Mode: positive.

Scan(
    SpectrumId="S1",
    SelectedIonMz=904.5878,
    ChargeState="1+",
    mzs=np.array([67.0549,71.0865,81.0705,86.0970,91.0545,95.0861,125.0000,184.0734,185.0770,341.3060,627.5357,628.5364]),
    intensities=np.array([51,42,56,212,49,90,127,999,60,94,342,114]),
    ion=["C5H7+","C5H11+","C6H9+","","C7H7+","C7H11+","C2H6O4P+","","","C21H41O3+","C41H71O4+",""]
)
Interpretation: Ion formula probably C47H87NO13P+. This ion alone may not settle the call. Retention time: 438 s.

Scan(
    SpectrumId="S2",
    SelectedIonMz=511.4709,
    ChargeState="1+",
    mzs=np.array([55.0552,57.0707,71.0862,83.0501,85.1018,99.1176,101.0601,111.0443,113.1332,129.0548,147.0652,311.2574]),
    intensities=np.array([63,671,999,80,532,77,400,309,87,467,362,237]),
    ion=["C4H7+","C4H9+","C5H11+","C5H7O+","C6H13+","C7H15+","C5H9O2+","C6H7O2+","C8H17+","C6H9O3+","C6H11O4+","C19H35O3+"]
)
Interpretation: The ion is C32H63O4+. Class: Fatty Acyls. Retention time: 435 s.

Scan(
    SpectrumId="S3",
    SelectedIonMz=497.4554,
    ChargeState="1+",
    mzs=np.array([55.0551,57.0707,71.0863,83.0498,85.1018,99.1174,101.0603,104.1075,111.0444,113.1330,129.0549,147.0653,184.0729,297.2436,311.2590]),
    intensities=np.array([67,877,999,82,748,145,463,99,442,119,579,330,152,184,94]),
    ion=["C4H7+","C4H9+","C5H11+","C5H7O+","C6H13+","C7H15+","C5H9O2+","","C6H7O2+","C8H17+","C6H9O3+","C6H11O4+","","C18H33O3+","C19H35O3+ (C12H26O lost)"]
)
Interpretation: The ion is C31H61O4+. Class: Fatty Acyls. Retention time: 416 s.

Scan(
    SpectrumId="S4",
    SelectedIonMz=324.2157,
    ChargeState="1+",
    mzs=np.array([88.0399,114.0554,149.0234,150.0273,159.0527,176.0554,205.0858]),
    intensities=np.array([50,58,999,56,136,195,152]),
    ion=["","","C8H5O3+ (C10H25NO lost)","","","",""]
)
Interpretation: C18H30NO4+; most likely C18H26O4 as [M+NH4]+. No structure assigned. Class: Benzene and substituted derivatives. Retention time: 421 s.

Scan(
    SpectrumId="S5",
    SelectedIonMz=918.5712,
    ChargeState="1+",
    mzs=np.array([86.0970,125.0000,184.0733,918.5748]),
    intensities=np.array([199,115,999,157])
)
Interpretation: Unassigned. Retention time: 427 s.

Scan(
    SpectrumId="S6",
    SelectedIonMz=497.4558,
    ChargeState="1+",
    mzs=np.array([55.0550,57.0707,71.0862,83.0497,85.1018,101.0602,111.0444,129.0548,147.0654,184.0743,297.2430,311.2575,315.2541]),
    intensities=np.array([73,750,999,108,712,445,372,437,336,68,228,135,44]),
    ion=["C4H7+","C4H9+","C5H11+","C5H7O+","C6H13+","C5H9O2+","C6H7O2+","C6H9O3+","C6H11O4+","","C18H33O3+","C19H35O3+ (C12H26O lost)","C18H35O4+ (C13H26 lost)"]
)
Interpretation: The ion is C31H61O4+. Class: Fatty Acyls. Retention time: 443 s.

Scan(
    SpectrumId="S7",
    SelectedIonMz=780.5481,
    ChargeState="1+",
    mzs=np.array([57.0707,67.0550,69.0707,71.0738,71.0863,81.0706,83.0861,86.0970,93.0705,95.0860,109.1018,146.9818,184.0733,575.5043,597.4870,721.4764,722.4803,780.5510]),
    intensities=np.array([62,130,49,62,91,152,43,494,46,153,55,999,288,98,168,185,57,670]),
    ion=["C4H9+","C5H7+","C5H9+","","C5H11+","C6H9+","C6H11+","C5H12N+","C7H9+","C7H11+","C8H13+","C2H5NaO4P+","","","","C39H71NaO8P+ (C3H9N lost)","","C42H80NNaO8P+ (precursor)"]
)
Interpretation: The ion is C42H80NNaO8P+. Class: Glycerophospholipids. Retention time: 444 s.

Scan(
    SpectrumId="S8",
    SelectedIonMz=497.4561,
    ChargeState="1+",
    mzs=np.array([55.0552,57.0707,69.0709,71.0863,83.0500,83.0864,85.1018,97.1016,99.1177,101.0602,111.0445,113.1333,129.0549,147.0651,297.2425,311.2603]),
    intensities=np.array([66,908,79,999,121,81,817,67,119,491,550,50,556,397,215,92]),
    ion=["C4H7+","C4H9+","C5H9+","C5H11+","C5H7O+","C6H11+","C6H13+","C7H13+","C7H15+","C5H9O2+","C6H7O2+","C8H17+","C6H9O3+","C6H11O4+","C18H33O3+","C19H35O3+ (C12H26O lost)"]
)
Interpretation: The ion is C31H61O4+. Retention time: 433 s.

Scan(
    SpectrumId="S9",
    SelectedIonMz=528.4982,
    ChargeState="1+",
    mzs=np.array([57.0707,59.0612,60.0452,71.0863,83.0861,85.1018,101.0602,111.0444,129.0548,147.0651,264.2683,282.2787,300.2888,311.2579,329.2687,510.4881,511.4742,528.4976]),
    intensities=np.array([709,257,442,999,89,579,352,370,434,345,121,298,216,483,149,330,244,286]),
    ion=["C4H9+","","","C5H11+","C6H11+","C6H13+","C5H9O2+","C6H7O2+","C6H9O3+","C6H11O4+","C18H34N+","C18H36NO+","C18H38NO2+","","C19H37O4+ (C13H29N lost)","C32H64NO3+ (H2O lost)","C32H63O4+ (NH3 lost)","C32H66NO4+ (precursor)"]
)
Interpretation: The ion is C32H66NO4+. Class: Fatty Acyls. Retention time: 419 s.

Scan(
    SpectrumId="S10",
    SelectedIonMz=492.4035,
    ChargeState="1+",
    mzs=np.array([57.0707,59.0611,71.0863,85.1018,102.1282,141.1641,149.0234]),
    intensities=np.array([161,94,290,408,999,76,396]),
    ion=["C4H9+","","C5H11+","C6H13+","","C10H21+","C8H5O3+"]
)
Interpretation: The ion is C30H54NO4+. Retention time: 421 s.

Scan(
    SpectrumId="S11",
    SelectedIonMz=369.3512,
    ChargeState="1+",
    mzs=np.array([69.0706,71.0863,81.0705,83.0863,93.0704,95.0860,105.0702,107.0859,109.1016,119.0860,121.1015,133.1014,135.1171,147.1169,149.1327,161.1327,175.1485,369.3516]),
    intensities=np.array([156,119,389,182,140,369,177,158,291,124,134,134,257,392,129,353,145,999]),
    ion=["C5H9+","C5H11+","C6H9+","C6H11+","C7H9+","C7H11+","C8H9+","C8H11+","C8H13+","C9H11+","C9H13+","C10H13+","C10H15+","C11H15+","C11H17+","C12H17+","C13H19+ (C14H26 lost)","C27H45+ (precursor)"]
)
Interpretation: The ion is C27H45+. Possibly formed in the source. Retention time: 433 s.

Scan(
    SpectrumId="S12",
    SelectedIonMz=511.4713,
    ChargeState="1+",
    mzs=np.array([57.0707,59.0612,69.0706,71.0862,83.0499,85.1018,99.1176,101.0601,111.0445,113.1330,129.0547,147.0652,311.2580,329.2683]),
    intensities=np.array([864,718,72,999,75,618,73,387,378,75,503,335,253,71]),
    ion=["C4H9+","","C5H9+","C5H11+","C5H7O+","C6H13+","C7H15+","C5H9O2+","C6H7O2+","C8H17+","C6H9O3+","C6H11O4+","C19H35O3+","C19H37O4+ (C13H26 lost)"]
)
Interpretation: The ion is C32H63O4+. Class: Fatty Acyls. Retention time: 406 s.

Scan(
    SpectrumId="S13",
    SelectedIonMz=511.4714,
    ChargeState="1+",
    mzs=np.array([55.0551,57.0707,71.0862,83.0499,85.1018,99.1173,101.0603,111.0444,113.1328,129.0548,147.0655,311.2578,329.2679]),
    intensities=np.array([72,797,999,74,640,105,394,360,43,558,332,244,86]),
    ion=["C4H7+","C4H9+","C5H11+","C5H7O+","C6H13+","C7H15+","C5H9O2+","C6H7O2+","C8H17+","C6H9O3+","C6H11O4+","C19H35O3+","C19H37O4+ (C13H26 lost)"]
)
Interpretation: The ion is C32H63O4+. Class: Fatty Acyls. Retention time: 426 s.

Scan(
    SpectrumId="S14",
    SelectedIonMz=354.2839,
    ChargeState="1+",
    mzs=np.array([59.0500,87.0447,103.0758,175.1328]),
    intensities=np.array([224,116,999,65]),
    ion=["C3H7O+","C4H7O2+","C5H11O2+","C9H19O3+ (C8H21NO3 lost)"]
)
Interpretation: C17H40NO6+; most likely C17H36O6 as [M+NH4]+. No structure assigned. Class: Organooxygen compounds. Retention time: 417 s.
Candidates for C17H36O6 [M+NH4]+, with the chance of each: CCCCOCCOCCOCOCCOCCOCCCC (42%) | not listed (58%)

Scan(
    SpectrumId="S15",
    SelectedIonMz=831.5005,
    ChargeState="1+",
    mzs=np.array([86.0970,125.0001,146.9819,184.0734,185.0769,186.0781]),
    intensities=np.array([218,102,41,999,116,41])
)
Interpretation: No annotation. Retention time: 405 s.

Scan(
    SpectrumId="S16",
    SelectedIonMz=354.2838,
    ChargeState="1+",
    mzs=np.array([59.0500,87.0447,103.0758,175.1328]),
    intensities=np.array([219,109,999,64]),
    ion=["C3H7O+","C4H7O2+","C5H11O2+","C9H19O3+ (C8H21NO3 lost)"]
)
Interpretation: C17H40NO6+; most likely C17H36O6 as [M+NH4]+. No structure assigned. Class: Organooxygen compounds. Retention time: 407 s.
Candidates for C17H36O6 [M+NH4]+, with the chance of each: CCCCOCCOCCOCOCCOCCOCCCC (42%) | not listed (58%)

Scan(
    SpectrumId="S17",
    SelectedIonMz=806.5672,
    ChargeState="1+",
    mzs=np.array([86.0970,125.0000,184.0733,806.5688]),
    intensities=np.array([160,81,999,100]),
    ion=["C5H12N+","C2H6O4P+","","C46H81NO8P+ (precursor)"]
)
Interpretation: Fragments are those of a phosphatidylcholine. Mass fits PC 38:6, C46H80NO8P, as [M+H]+. Retention time: 410 s.

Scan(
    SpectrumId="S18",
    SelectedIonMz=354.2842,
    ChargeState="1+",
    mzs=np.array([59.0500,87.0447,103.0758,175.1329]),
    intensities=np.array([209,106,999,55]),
    ion=["C3H7O+","C4H7O2+","C5H11O2+","C9H19O3+ (C8H21NO3 lost)"]
)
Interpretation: C17H40NO6+; most likely C17H36O6 as [M+NH4]+. No structure assigned. Retention time: 447 s.
Candidates for C17H36O6 [M+NH4]+, with the chance of each: CCCCOCCOCCOCOCCOCCOCCCC (42%) | not listed (58%)

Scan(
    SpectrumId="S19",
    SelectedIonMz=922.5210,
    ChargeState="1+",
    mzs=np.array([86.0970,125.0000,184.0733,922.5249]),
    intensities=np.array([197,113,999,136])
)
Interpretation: No confident match or formula. Retention time: 434 s.

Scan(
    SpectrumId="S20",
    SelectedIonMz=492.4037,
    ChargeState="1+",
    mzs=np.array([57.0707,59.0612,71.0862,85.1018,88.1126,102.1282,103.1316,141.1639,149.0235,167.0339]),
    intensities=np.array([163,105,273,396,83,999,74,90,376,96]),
    ion=["C4H9+","","C5H11+","C6H13+","","","","C10H21+","C8H5O3+","C8H7O4+"]
)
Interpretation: The ion is C30H54NO4+. Class: Benzene and substituted derivatives. Retention time: 439 s.

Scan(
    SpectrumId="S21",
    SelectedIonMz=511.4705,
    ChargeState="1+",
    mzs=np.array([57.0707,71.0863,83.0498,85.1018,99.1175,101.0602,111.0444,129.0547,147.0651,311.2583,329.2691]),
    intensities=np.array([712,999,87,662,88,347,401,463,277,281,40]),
    ion=["C4H9+","C5H11+","C5H7O+","C6H13+","C7H15+","C5H9O2+","C6H7O2+","C6H9O3+","C6H11O4+","C19H35O3+","C19H37O4+ (C13H26 lost)"]
)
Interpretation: The ion is C32H63O4+. Class: Fatty Acyls. Retention time: 416 s.

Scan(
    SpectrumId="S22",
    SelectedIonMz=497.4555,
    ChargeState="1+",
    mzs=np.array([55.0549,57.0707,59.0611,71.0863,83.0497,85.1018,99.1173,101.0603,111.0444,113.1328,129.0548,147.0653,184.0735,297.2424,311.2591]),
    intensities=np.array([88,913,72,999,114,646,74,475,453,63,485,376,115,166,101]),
    ion=["C4H7+","C4H9+","","C5H11+","C5H7O+","C6H13+","C7H15+","C5H9O2+","C6H7O2+","C8H17+","C6H9O3+","C6H11O4+","","C18H33O3+","C19H35O3+ (C12H26O lost)"]
)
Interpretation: The ion is C31H61O4+. Class: Fatty Acyls. Retention time: 406 s.

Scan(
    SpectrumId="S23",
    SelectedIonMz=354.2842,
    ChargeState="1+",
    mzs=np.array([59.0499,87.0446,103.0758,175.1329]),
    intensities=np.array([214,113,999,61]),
    ion=["C3H7O+","C4H7O2+","C5H11O2+","C9H19O3+ (C8H21NO3 lost)"]
)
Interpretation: C17H40NO6+; most likely C17H36O6 as [M+NH4]+. No structure assigned. Class: Organooxygen compounds. Retention time: 427 s.
Candidates for C17H36O6 [M+NH4]+, with the chance of each: CCCCOCCOCCOCOCCOCCOCCCC (42%) | not listed (58%)

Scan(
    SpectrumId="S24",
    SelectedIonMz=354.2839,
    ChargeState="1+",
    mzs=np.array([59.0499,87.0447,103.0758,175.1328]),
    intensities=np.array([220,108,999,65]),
    ion=["C3H7O+","C4H7O2+","C5H11O2+","C9H19O3+ (C8H21NO3 lost)"]
)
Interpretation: C17H40NO6+; most likely C17H36O6 as [M+NH4]+. No structure assigned. Class: Organooxygen compounds. Retention time: 437 s.
Candidates for C17H36O6 [M+NH4]+, with the chance of each: CCCCOCCOCCOCOCCOCCOCCCC (42%) | not listed (58%)

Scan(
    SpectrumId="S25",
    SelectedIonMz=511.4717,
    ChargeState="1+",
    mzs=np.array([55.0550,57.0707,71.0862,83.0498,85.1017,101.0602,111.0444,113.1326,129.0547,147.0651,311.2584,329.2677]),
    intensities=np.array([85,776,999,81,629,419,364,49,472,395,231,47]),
    ion=["C4H7+","C4H9+","C5H11+","C5H7O+","C6H13+","C5H9O2+","C6H7O2+","C8H17+","C6H9O3+","C6H11O4+","C19H35O3+","C19H37O4+ (C13H26 lost)"]
)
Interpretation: The ion is C32H63O4+. Class: Fatty Acyls. Retention time: 446 s.

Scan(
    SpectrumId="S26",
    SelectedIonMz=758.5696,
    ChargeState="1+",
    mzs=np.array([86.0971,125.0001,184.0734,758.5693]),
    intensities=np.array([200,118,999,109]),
    ion=["C5H12N+","C2H6O4P+","","C42H81NO8P+ (precursor)"]
)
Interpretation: Lipid: PC 34:2 (C42H80NO8P, [M+H]+). Retention time: 442 s.

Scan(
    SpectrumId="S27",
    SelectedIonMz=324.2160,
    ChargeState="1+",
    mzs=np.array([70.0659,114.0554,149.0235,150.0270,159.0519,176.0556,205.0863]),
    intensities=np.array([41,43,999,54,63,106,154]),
    ion=["","","C8H5O3+ (C10H25NO lost)","","","",""]
)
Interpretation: C18H30NO4+; most likely C18H26O4 as [M+NH4]+. No structure assigned. Class: Benzene and substituted derivatives. Retention time: 439 s.

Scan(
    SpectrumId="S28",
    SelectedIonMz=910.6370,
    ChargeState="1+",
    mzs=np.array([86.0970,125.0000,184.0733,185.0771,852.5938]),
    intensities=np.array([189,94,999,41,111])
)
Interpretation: Unassigned. Retention time: 423 s.

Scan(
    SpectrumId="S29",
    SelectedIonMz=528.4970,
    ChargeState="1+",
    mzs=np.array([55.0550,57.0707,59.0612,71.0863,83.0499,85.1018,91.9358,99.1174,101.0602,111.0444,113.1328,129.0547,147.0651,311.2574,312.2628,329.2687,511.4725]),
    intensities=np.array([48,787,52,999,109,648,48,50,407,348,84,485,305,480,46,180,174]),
    ion=["C4H7+","C4H9+","","C5H11+","C5H7O+","C6H13+","","C7H15+","C5H9O2+","C6H7O2+","C8H17+","C6H9O3+","C6H11O4+","","","C19H37O4+ (C13H29N lost)","C32H63O4+ (NH3 lost)"]
)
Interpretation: C32H66NO4+; most likely C32H62O4 as [M+NH4]+. No structure assigned. Class: Fatty Acyls. Retention time: 450 s.
Candidates for C32H62O4 [M+NH4]+, with the chance of each: bis(11-methyldodecyl) hexanedioate, CC(C)CCCCCCCCCCOC(=O)CCCCC(=O)OCCCCCCCCCCC(C)C (23%) | ditridecyl hexanedioate, CCCCCCCCCCCCCOC(=O)CCCCC(=O)OCCCCCCCCCCCCC (6%) | bis(3-butylnonyl) hexanedioate, CCCCCCC(CCCC)CCOC(=O)CCCCC(=O)OCCC(CCCC)CCCCCC (5%) | not listed (66%)

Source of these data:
Species: Homo sapiens
Material: plasma
Extract: chloroform/methanol (2:1)
Title: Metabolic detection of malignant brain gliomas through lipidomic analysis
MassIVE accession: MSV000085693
